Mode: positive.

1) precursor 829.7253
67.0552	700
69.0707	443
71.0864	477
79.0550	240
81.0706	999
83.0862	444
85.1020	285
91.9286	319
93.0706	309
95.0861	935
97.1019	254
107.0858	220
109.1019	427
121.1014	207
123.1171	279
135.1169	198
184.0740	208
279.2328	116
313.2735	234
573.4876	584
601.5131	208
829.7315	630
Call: Ion formula probably C53H97O6+. Eluted at 16.1 min.

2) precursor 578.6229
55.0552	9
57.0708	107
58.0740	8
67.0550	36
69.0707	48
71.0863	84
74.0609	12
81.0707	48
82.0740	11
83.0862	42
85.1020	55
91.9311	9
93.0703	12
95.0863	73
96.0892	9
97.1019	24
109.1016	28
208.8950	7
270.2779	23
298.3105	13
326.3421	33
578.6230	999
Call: The ion is C39H80NO+. Eluted at 16.2 min.
Ranked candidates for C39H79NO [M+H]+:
- nonatriacontanamide, CCCCCCCCCCCCCCCCCCCCCCCCCCCCCCCCCCCCCCC(N)=O 0.30
- other 0.70

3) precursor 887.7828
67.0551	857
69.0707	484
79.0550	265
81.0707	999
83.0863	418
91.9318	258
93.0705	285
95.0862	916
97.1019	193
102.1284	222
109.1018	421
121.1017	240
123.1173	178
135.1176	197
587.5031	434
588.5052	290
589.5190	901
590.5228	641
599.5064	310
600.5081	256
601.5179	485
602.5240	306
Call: The ion is C55H103N2O6+. This ion alone may not settle the call. Eluted at 16.2 min.

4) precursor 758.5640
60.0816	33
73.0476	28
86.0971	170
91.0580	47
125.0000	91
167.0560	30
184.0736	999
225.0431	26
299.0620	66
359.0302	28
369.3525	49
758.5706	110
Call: Lipid PC 34:2 (C42H80NO8P, [M+H]+); chains and positions are not fixed. Eluted at 16.3 min.

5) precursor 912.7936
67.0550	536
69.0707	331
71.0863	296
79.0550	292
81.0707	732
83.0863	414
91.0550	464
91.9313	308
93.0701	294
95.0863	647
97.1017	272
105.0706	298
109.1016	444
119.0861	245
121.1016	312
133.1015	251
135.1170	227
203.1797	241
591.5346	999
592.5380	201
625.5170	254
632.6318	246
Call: C58H106NO6+; most likely C58H102O6 as [M+NH4]+. No structure assigned. Class: Glycerolipids. Eluted at 16.5 min.

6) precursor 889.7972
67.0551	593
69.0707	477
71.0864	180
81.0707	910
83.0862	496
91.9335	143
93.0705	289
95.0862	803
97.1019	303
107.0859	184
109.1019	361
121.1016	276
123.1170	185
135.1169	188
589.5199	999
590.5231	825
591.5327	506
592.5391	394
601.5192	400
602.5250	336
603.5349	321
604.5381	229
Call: The ion is C55H105N2O6+. This ion alone may not settle the call. Eluted at 16.5 min.

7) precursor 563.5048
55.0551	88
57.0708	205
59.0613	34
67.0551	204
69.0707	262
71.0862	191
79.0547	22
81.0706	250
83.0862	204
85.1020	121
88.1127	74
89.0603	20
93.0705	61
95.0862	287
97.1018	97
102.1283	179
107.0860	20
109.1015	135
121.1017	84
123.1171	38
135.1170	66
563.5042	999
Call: The ion is C36H67O4+. Eluted at 16.6 min.

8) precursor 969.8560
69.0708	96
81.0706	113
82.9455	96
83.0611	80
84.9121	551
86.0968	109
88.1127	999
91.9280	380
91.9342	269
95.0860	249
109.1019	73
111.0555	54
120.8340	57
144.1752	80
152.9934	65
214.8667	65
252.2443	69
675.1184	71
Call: The ion is C61H113N2O6+. This ion alone may not settle the call. Eluted at 16.8 min.

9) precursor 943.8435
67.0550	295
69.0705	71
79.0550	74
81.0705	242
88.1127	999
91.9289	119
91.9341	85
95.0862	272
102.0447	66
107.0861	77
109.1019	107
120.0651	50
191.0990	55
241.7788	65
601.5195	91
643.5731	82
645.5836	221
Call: The ion is C59H111N2O6+. This ion alone may not settle the call. Eluted at 16.9 min.

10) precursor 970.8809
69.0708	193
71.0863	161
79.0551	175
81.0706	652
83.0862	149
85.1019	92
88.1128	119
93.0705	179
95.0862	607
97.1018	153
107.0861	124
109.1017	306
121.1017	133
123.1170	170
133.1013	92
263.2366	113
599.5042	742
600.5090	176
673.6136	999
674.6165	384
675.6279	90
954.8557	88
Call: The ion is C62H116NO6+. Eluted at 17.2 min.

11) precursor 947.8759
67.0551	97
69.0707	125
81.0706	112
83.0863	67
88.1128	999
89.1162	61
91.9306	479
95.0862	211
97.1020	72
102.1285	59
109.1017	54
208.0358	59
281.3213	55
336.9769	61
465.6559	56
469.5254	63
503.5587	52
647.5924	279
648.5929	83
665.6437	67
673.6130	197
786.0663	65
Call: The ion is C59H115N2O6+. This ion alone may not settle the call. Eluted at 17.3 min.

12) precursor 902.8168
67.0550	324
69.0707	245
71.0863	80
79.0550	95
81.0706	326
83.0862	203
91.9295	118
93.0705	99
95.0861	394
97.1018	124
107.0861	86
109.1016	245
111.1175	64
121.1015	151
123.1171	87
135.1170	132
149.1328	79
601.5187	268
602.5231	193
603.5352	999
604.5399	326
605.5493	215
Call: The ion is C55H109NNaO6+. This ion alone may not settle the call. Eluted at 17.4 min.

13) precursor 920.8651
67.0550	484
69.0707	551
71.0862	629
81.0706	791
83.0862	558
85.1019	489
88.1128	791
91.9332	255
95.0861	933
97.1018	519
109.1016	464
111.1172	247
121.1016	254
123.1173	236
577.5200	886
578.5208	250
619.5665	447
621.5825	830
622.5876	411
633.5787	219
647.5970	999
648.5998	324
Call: The ion is C58H114NO6+. Class: Glycerolipids. Eluted at 17.4 min.

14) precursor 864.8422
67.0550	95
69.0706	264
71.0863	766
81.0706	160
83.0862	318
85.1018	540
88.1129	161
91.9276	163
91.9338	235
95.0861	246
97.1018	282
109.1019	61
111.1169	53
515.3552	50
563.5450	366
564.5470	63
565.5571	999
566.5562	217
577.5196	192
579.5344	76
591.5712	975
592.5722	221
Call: The ion is C55H110NO5+. Class: Glycerolipids. Eluted at 17.5 min.

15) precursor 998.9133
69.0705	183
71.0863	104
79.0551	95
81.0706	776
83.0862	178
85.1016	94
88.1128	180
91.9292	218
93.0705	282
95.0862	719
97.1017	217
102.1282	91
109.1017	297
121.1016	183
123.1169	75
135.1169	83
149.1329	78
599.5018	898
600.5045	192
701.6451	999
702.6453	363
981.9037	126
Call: The ion is C64H120NO6+. Class: Glycerolipids. Eluted at 17.5 min.

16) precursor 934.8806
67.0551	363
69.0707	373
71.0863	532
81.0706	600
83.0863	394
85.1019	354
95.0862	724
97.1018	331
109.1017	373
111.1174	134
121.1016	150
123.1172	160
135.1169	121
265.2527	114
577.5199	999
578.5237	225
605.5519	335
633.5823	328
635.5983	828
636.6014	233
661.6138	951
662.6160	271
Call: [M+NH4]+ of TG 56:1, C59H112O6 (rule-based lipid annotation). Only the total of carbons and double bonds is known. Eluted at 17.6 min.

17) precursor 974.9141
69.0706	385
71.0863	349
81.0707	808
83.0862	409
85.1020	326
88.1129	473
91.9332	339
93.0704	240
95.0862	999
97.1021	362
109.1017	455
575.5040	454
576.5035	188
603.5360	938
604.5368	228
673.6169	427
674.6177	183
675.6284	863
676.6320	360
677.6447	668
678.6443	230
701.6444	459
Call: The ion is C62H120NO6+. Class: Glycerolipids. Eluted at 17.7 min.

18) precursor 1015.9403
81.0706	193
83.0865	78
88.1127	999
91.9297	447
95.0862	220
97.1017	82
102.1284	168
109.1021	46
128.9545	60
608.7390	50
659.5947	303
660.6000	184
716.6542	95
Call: The ion is C64H123N2O6+. This ion alone may not settle the call. Eluted at 17.7 min.

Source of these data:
Sample origin: Homo sapiens
Instrument: Q-Exactive
Preparation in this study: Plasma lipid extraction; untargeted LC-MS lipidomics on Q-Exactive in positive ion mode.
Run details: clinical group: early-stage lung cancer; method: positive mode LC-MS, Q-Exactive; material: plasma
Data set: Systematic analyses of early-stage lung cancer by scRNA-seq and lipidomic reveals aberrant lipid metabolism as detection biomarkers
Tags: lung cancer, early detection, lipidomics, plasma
